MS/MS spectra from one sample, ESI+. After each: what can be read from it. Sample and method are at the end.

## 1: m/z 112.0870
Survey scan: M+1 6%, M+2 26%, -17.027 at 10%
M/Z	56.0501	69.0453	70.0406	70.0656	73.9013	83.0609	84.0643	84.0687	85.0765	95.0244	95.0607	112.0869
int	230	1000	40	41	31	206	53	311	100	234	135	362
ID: C5H10N3+; most likely C5H9N3 as [M+H]+. No structure assigned. Estimated probability 0.90. RT = 242 s Collision energy 30.
Ranked candidates for C5H9N3 [M+H]+: 2-(1H-Imidazol-1-yl)ethanamine, NCCn1ccnc1: 0.14; other: 0.86
Peaks: 56.0501 C3H6N+ loss of C2H4N2; 69.0453 C3H5N2+ loss of C2H5N; 70.0656 C4H8N+ loss of CH2N2; 83.0609 C4H7N2+ loss of CH3N; 85.0765 C4H9N2+ loss of HCN; 95.0607 C5H7N2+ loss of NH3; 112.0869 C5H10N3+ precursor

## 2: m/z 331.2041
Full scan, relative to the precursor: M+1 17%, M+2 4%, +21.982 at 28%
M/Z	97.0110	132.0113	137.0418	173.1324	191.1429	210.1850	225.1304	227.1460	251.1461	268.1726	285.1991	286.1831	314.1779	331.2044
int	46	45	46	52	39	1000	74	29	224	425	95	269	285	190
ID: Ion formula C16H31N2O3S+; adduct and structure open. Estimated probability 0.96. RT = 243 s Collision energy 30.
Peaks: 97.0110 C5H5S+; 132.0113 C4H6NO2S+ loss of C12H25NO; 137.0418 C8H9S+ loss of C8H22N2O3; 173.1324 C13H17+ loss of C3H14N2O3S; 210.1850 C13H24NO+ loss of C3H7NO2S; 225.1304 C13H21OS+ loss of C3H10N2O2; 251.1461 C15H23OS+ loss of CH8N2O2; 268.1726 C15H26NOS+ loss of CH5NO2; 285.1991 C15H29N2OS+ loss of CH2O2; 286.1831 C15H28NO2S+ loss of CH3NO; 314.1779 C16H28NO3S+ loss of NH3; 331.2044 C16H31N2O3S+ precursor

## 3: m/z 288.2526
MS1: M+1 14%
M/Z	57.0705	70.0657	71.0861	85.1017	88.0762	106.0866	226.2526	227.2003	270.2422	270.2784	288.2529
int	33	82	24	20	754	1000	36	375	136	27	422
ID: Lauryl diethanolamide, C16H33NO3, [M+H]+, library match (level 2). SMILES CCCCCCCCCCCC(=O)N(CCO)CCO Branching and double-bond position are not determined by this spectrum. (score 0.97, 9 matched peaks). RT = 242 s Collision energy 30.
Peaks: 70.0657 C4H8N+; 71.0861 C5H11+; 85.1017 C6H13+; 88.0762 C4H10NO+; 106.0866 C4H12NO2+ loss of C12H22O; 227.2003 C14H27O2+ loss of C2H7NO; 270.2422 C16H32NO2+ loss of H2O; 288.2529 C16H34NO3+ precursor

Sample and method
Organism: Mus musculus
Mass spectrometer: Thermo Q Exactive HF-X Orbitrap
Study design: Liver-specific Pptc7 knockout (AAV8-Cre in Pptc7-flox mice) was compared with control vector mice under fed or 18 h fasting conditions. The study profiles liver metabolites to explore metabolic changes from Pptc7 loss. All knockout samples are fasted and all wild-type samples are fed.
Sample metadata: material: Liver; extract: acetonitrile/methanol/water 4/4/2; treatment: fasting 18 h; genotype: hepatic Pptc7 knockout; method: HILIC positive mode
Title: Metabolite analysis of hepatic Pptc7-ko mice under fed or fasting conditions
Repository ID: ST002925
